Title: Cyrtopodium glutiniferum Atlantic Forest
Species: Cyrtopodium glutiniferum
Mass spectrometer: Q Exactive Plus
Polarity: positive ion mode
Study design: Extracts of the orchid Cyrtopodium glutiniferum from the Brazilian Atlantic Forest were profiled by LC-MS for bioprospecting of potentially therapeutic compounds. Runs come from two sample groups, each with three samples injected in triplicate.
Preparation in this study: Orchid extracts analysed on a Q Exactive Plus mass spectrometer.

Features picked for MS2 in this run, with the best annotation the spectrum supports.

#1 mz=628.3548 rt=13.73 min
269.2119 100 C16H29O3+
205.1958 56 C15H25+
223.2067 52 C15H27O+
287.2228 44 C16H31O4+
121.1017 37 C9H13+
109.1018 32 C8H13+
81.0707 31 C6H9+
135.1171 31 C10H15+
85.0292 28 C4H5O2+
123.1172 26 C9H15+
Assignment: C28H54NO14+; most likely C28H50O14 as [M+NH4]+. No structure assigned.
Ranked candidates for C28H50O14 [M+NH4]+: O=C(CCCCCCCCCCCCCCC(=O)OC1OC(CO)C(O)C(O)C1O)OC1OC(CO)C(O)C(O)C1O (in silico) 9% | O=C(O)CCCCCCCCCCCCCCC(=O)OC1OC(CO)C(O)C(O)C1OC1OC(CO)C(O)C(O)C1O (in silico) 3% | something else 88%

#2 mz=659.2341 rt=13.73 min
181.0501 100 C9H9O4+
235.0971 92 C13H15O4+
415.1402 30 C22H23O8+
175.0758 28 C11H11O2+
167.0708 25 C9H11O3+
147.0809 16 C10H11O+
433.1511 14 C22H25O9+
203.0708 12 C12H11O3+
107.0498 11 C7H7O+
236.1003 11
Assignment: C33H39O14+; most likely C33H38O14 as [M+H]+. No structure assigned.

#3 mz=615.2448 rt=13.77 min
191.0709 100 C11H11O3+
181.0502 25 C9H9O4+
131.0498 23 C9H7O+
163.0759 17 C10H11O2+
221.0809 16
389.1594 14
167.0706 13 C9H11O3+
192.0740 12
103.0548 11 C8H7+
137.0602 10 C8H9O2+
Assignment: C32H39O12+; most likely C32H38O12 as [M+H]+. No structure assigned.
Ranked candidates for C32H38O12 [M+H]+: buddlenol C, COc1cc(C(O)C(CO)Oc2c(OC)cc(C3OCC4C(c5cc(OC)c(O)c(OC)c5)OCC34)cc2OC)ccc1O 18% | something else 82%

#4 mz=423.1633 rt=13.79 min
423.1626 100 C19H28NaO9+ (precursor)
289.0538 61 C9H14NaO9+
107.0859 8 C8H11+
406.2576 6
167.0711 6 C9H11O3+
245.0627 5
290.0558 5
93.0706 5 C7H9+
203.0528 2 C6H12NaO6+
379.1754 2
Assignment: C19H28NaO9+; most likely C19H28O9 as [M+Na]+. No structure assigned. Class: Prenol lipids.

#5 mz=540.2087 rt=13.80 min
151.0758 100 C9H11O2+
137.0602 73 C8H9O2+
275.1285 71 C16H19O4+
299.1286 33 C18H19O4+
276.1325 13
341.1394 13 C20H21O5+
85.0292 13 C4H5O2+
317.1401 11 C18H21O5+
152.0793 10
383.1513 9 C22H23O6+
Assignment: C25H34NO12+; most likely C25H30O12 as [M+NH4]+. No structure assigned. Class: Stilbenes.

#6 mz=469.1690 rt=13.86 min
469.1707 100 C20H30NaO11+ (precursor)
221.1153 14 C11H18NaO3+
215.1284 9 C11H19O4+
425.1805 8 C19H30NaO9+ (CO2 lost)
435.2601 3
289.0535 2
383.1674 2
203.1802 2 C15H23+
137.0595 1 C8H9O2+
369.2282 1
Assignment: C20H30NaO11+; most likely C20H30O11 as [M+Na]+. No structure assigned.

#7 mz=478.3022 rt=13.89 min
478.3063 100 C23H44NO9+ (precursor)
150.0778 99 C5H12NO4+
203.1803 85 C15H23+
205.0717 71 C8H13O6+
332.2213 54
107.0495 43 C7H7O+
351.2160 42
333.2029 42
85.0289 38 C4H5O2+
135.1172 36 C10H15+
Assignment: The ion is C23H44NO9+.

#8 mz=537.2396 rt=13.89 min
107.0497 100 C7H7O+
308.1287 24
414.1714 19 C26H24NO4+
537.2393 19 C33H33N2O5+ (precursor)
431.1979 16 C26H27N2O4+
202.0870 12 C12H12NO2+
177.0550 9 C10H9O3+
145.0289 6 C9H5O2+
415.1741 6
432.2013 5
Assignment: C33H33N2O5+; most likely C33H32N2O5 as [M+H]+. No structure assigned.

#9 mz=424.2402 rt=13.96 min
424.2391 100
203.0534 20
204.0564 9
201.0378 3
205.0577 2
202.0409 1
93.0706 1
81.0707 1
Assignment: Unassigned.

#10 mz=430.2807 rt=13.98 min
120.0661 100 C4H10NO3+
74.0609 58 C3H8NO+
102.0556 49 C4H8NO2+
394.2602 30 C22H36NO5+ (2 H2O lost)
412.2704 20 C22H38NO6+ (H2O lost)
181.0497 19
430.2770 16
56.0503 9 C3H6N+
275.2012 8
395.2633 7
Assignment: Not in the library, but it fragments like pentadecanoylhomoserine (CCCCCCCCCCCCCCC(=O)NC(CCO)C(=O)O) offset by +86.0004 = +C3H2O3. That gives C22H39NO7 ([M+H]+). The scaffold is a hypothesis.

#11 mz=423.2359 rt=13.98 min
423.2366 100 C21H36NaO7+ (precursor)
203.0532 32 C6H12NaO6+
201.0381 5 C6H10NaO6+
204.0560 3
Assignment: C21H36NaO7+; most likely C21H36O7 as [M+Na]+. No structure assigned.
Ranked candidates for C21H36O7 [M+Na]+: C=CC(C)(CCC=C(C)C(O)CC=C(C)C)OC1OC(CO)C(O)C(O)C1O 10% | something else 90%

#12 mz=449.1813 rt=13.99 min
431.1718 100 C23H27O8+ (H2O lost)
181.0501 67 C9H9O4+
167.0708 52 C9H11O3+
233.0816 46 C13H13O4+
432.1769 31
181.0861 27 C10H13O3+
137.0600 16 C8H9O2+
145.0647 14 C10H9O+
107.0495 13 C7H7O+
218.0579 12 C12H10O4+•
Assignment: C23H29O9+; most likely C23H28O9 as [M+H]+. No structure assigned.

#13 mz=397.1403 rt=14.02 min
107.0498 100 C7H7O+
291.0984 56 C14H15N2O5+
245.0928 30 C13H13N2O3+
130.0657 23 C9H8N+
159.0922 20 C10H11N2+
227.0821 17 C13H11N2O2+
188.0714 15 C11H10NO2+
273.0878 13 C14H13N2O4+
185.0713 11 C11H9N2O+
292.1020 10
Assignment: C21H21N2O6+; most likely C21H20N2O6 as [M+H]+. No structure assigned.

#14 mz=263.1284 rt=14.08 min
263.1286 100 C15H19O4+ (precursor)
202.0994 29 C13H14O2+•
218.0945 15 C13H14O3+•
204.1152 12 C13H16O2+•
203.0706 10 C12H11O3+ (C3H8O lost)
189.0913 8 C12H13O2+ (C3H6O2 lost)
203.1037 7
187.0756 7 C12H11O2+ (C3H8O2 lost)
245.1180 6 C15H17O3+ (H2O lost)
159.0809 6 C11H11O+
Assignment: The ion is C15H19O4+.

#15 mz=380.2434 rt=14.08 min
380.2436 100 C21H34NO5+ (precursor)
362.2338 36 C21H32NO4+ (H2O lost)
106.0506 33 C3H8NO3+
137.0603 20 C8H9O2+
60.0452 18 C2H6NO+
275.2018 17 C18H27O2+
81.0706 12 C6H9+
105.0702 12 C8H9+
363.1767 6
67.0549 6 C5H7+
Assignment: The ion is C21H34NO5+.

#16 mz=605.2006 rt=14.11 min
605.2015 100 C31H34NaO11+ (precursor)
410.1349 17 C21H23NaO7+•
395.1112 7 C20H20NaO7+
392.1247 6 C21H21NaO6+•
411.1404 5
377.0998 4
380.1225 3
361.1053 3
381.1311 2
201.0529 2 C10H10NaO3+
Assignment: C31H34NaO11+; most likely C31H34O11 as [M+Na]+. No structure assigned. Class: 2-arylbenzofuran flavonoids.
Ranked candidates for C31H34O11 [M+Na]+: COc1cc(C(=O)C(CO)Oc2c(OC)cc(C3Oc4c(OC)cc(C=CCO)cc4C3CO)cc2OC)ccc1O (in silico) 18% | something else 82%

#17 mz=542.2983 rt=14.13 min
86.0972 100 C5H12N+
188.0711 58 C11H10NO2+
205.0979 57 C11H13N2O2+
146.0605 20 C9H8NO+
318.1818 14
159.0923 14 C10H11N2+
189.0750 8
206.1011 7
338.2084 7 C17H28N3O4+
197.1295 6 C10H17N2O2+
Assignment: C28H40N5O6+; most likely C28H39N5O6 as [M+H]+. No structure assigned.

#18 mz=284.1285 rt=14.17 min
131.0497 100 C9H7O+
103.0549 15 C8H7+
137.0602 11 C8H9O2+
132.0529 10
284.1290 10 C17H18NO3+ (precursor)
91.0550 4
Assignment: The ion is C17H18NO3+.

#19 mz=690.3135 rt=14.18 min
209.0814 100 C11H13O4+
191.0709 90 C11H11O3+
417.1557 72 C22H25O8+
181.0501 67 C9H9O4+
167.0708 41 C9H11O3+
263.0923 33 C14H15O5+
418.1596 22
131.0496 16 C9H7O+
163.0760 14 C10H11O2+
177.0550 13 C10H9O3+
Assignment: C35H48NO13+; most likely C35H44O13 as [M+NH4]+. No structure assigned.

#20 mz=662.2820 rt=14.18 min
209.0814 100 C11H13O4+
191.0707 37 C11H11O3+
181.0500 29 C9H9O4+
149.0601 29 C9H9O2+
167.0708 28 C9H11O3+
177.0551 17 C10H9O3+
210.0847 14
417.1553 14 C22H25O8+
181.0860 13 C10H13O3+
121.0654 13 C8H9O+
Assignment: C33H44NO13+; most likely C33H40O13 as [M+NH4]+. No structure assigned.

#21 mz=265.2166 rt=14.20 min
81.0706 100 C6H9+
95.0863 91 C7H11+
69.0708 70 C5H9+
67.0552 65 C5H7+
265.2178 64 C17H29O2+ (precursor)
121.0653 60 C8H9O+
109.1017 59 C8H13+
206.1184 57
93.0707 46 C7H9+
107.0860 39 C8H11+
Assignment: The ion is C17H29O2+.

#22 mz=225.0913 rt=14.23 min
225.0918 100 C15H13O2+ (precursor)
197.0967 57 C14H13O+ (CO lost)
167.0858 17 C13H11+ (C2H2O2 lost)
165.0703 16 C13H9+ (C2H4O2 lost)
198.1001 14
210.0682 13 C14H10O2+•
182.0728 11 C13H10O+•
207.1143 6
95.0862 6
81.0707 6
Assignment: The ion is C15H13O2+.

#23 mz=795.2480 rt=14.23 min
795.2490 100 C38H44NaO17+ (precursor)
435.1275 68 C19H24NaO10+
137.0602 41 C8H9O2+
177.0552 28 C10H9O3+
145.0289 14 C9H5O2+
436.1306 11
247.0582 8 C11H12NaO5+
291.0861 5 C13H16NaO6+
178.0583 3
251.0925 2
Assignment: C38H44NaO17+; most likely C38H44O17 as [M+Na]+. No structure assigned.

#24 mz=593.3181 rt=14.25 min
295.2275 100 C18H31O3+
95.0862 99 C7H11+
277.2170 90 C18H29O2+
81.0707 87 C6H9+
331.2489 77 C18H35O5+
313.2372 61
93.0706 60 C7H9+
107.0860 50 C8H11+
85.0291 46 C4H5O2+
67.0549 46 C5H7+
Assignment: Ion formula probably C28H49O13+.

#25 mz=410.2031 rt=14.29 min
85.0292 100 C4H5O2+
127.0396 98 C6H7O3+
105.0189 67 C3H5O4+
145.0501 52 C6H9O4+
97.0292 49 C5H5O2+
109.0290 39 C6H5O2+
87.0083 33 C3H3O3+
159.0294 29 C6H7O5+
231.0506 27
81.0343 25 C5H5O+
Assignment: C17H32NO10+; most likely C17H28O10 as [M+NH4]+. No structure assigned.
Ranked candidates for C17H28O10 [M+NH4]+: CCCCCCCC(=O)OC1OC(COC(=O)CC(=O)O)C(O)C(O)C1O (in silico) 19% | something else 81%

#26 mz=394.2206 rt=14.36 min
394.2202 100 C19H33NNaO6+ (precursor)
289.1786 10 C16H26NaO3+
102.0553 6 C4H8NO2+
376.2087 5
93.0704 3 C7H9+
81.0704 3 C6H9+
307.1872 3
74.0608 3 C3H8NO+
72.0816 2 C4H10N+
332.2208 2 C18H31NNaO3+ (CH2O3 lost)
Assignment: C19H33NNaO6+; most likely C19H33NO6 as [M+Na]+. No structure assigned.

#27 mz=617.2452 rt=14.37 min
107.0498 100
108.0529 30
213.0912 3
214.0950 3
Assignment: No confident match or formula.

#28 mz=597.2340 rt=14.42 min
191.0707 100 C11H11O3+
181.0501 98 C9H9O4+
153.0549 88 C8H9O3+
167.0706 81 C9H11O3+
371.1134 53 C20H19O7+
339.0870 48
151.0392 37 C8H7O3+
137.0601 31 C8H9O2+
263.0919 31 C14H15O5+
131.0498 27 C9H7O+
Assignment: The ion is C32H37O11+. Class: Furanoid lignans.

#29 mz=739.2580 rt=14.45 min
739.2591 100 C36H44NaO15+ (precursor)
513.1743 12 C25H30NaO10+
514.1794 9
499.1589 6 C24H28NaO10+
361.1281 4 C17H22NaO7+
407.1494 3 C22H24NaO6+
485.1811 3 C24H30NaO9+
483.1642 3 C24H28NaO9+
495.1670 3 C27H27O9+
515.1883 3
Assignment: C36H44NaO15+; most likely C36H44O15 as [M+Na]+. No structure assigned.

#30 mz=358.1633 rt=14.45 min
358.1637 100 C18H25NNaO5+ (precursor)
120.0662 11 C4H10NO3+
102.0558 10 C4H8NO2+
74.0609 8 C3H8NO+
340.2480 8
106.0504 7 C3H8NO3+
188.0691 5 C9H11NNaO2+
211.0946 5 C9H16NaO4+
60.0452 5 C2H6NO+
81.0708 3 C6H9+
Assignment: C18H25NNaO5+; most likely C18H25NO5 as [M+Na]+. No structure assigned.
Ranked candidates for C18H25NO5 [M+Na]+: 9-[[(1S)-1-carboxy-2-phenylethyl]amino]-9-oxononanoic acid, O=C(O)CCCCCCCC(=O)NC(Cc1ccccc1)C(=O)O (in silico) 10% | something else 90%

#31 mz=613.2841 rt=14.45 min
613.2846 100 C28H46NaO13+ (precursor)
351.2151 11 C18H32NaO5+
513.2689 6 C24H42NaO10+
352.2198 2
487.1797 2
514.2744 2
303.0702 1 C10H16NaO9+
495.2600 1
151.0395 1 C8H7O3+
167.0710 1 C9H11O3+
Assignment: C28H46NaO13+; most likely C28H46O13 as [M+Na]+. No structure assigned.

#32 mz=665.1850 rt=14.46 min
665.1852 100 C32H34NaO14+ (precursor)
137.0601 81 C8H9O2+
247.0584 51 C11H12NaO5+
121.0290 46 C7H5O2+
159.0421 12 C8H8NaO2+
138.0634 8
529.1323 6
248.0615 5
305.0634 5
139.0390 5 C7H7O3+
Assignment: C32H34NaO14+; most likely C32H34O14 as [M+Na]+. No structure assigned.

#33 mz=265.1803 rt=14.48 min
95.0862 100 C7H11+
109.1018 80 C8H13+
123.0809 62 C8H11O+
67.0551 61 C5H7+
121.0287 58 C7H5O2+
81.0707 56 C6H9+
81.0344 42
93.0706 35 C7H9+
109.0658 33 C7H9O+
69.0708 33 C5H9+
Assignment: Level 3: related to the [M+H]+ ion of b-Caryophyllene oxide, C=C1CCC2OC2(C)CCC2C1CC2(C)C, with +CO2 (+43.9898 Da). Ion C16H25O3+, neutral C16H24O3. The scaffold is a hypothesis.

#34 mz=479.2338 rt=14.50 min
107.0498 100 C7H7O+
250.1234 69 C17H16NO+
356.1655 40 C24H22NO2+
479.2337 22 C31H31N2O3+ (precursor)
144.0812 17 C10H10N+
330.1494 11
251.1266 9
224.1076 9 C15H14NO+
357.1688 8
118.0657 6 C8H8N+
Assignment: C31H31N2O3+; most likely C31H30N2O3 as [M+H]+. No structure assigned.

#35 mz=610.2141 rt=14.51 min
91.0549 100 C7H7+
179.0708 72 C10H11O3+
85.0292 35 C4H5O2+
145.0652 34 C10H9O+
127.0395 22 C6H7O3+
97.0291 22 C5H5O2+
369.1190 20 C17H21O9+
189.0552 19 C11H9O3+
225.0764 18 C11H13O5+
145.0501 17 C6H9O4+
Assignment: C28H36NO14+; most likely C28H32O14 as [M+NH4]+. No structure assigned.

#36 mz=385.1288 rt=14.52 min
355.1187 100 C20H19O6+ (CH2O lost)
323.0923 75 C19H15O5+ (C2H6O2 lost)
153.0551 62 C8H9O3+
252.0790 31 C16H12O3+•
356.1221 26
111.0447 23 C6H7O2+
295.0975 23 C18H15O4+ (C3H6O3 lost)
121.0291 21 C7H5O2+
125.0602 20 C7H9O2+
324.0973 20
Assignment: The ion is C21H21O7+.

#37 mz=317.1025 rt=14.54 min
317.1028 100 C17H17O6+ (precursor)
285.0766 31 C16H13O5+ (CH4O lost)
257.0817 19 C15H13O4+ (C2H4O2 lost)
197.0603 18 C13H9O2+
242.0578 14 C14H10O4+•
302.0792 13 C16H14O6+•
270.0529 11 C15H10O5+•
225.0551 11 C14H9O3+ (C3H8O3 lost)
169.0653 10 C12H9O+
229.0869 10 C14H13O3+ (C3H4O3 lost)
Assignment: C17H17O6+; most likely C17H16O6 as [M+H]+. No structure assigned.

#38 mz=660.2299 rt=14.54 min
151.0395 100 C8H7O3+
313.0927 29 C14H17O8+
137.0602 16 C8H9O2+
169.0500 16 C8H9O4+
152.0428 8
107.0499 8 C7H7O+
295.0817 5
314.0957 5
81.0342 4 C5H5O+
125.0604 4
Assignment: C32H38NO14+; most likely C32H34O14 as [M+NH4]+. No structure assigned.
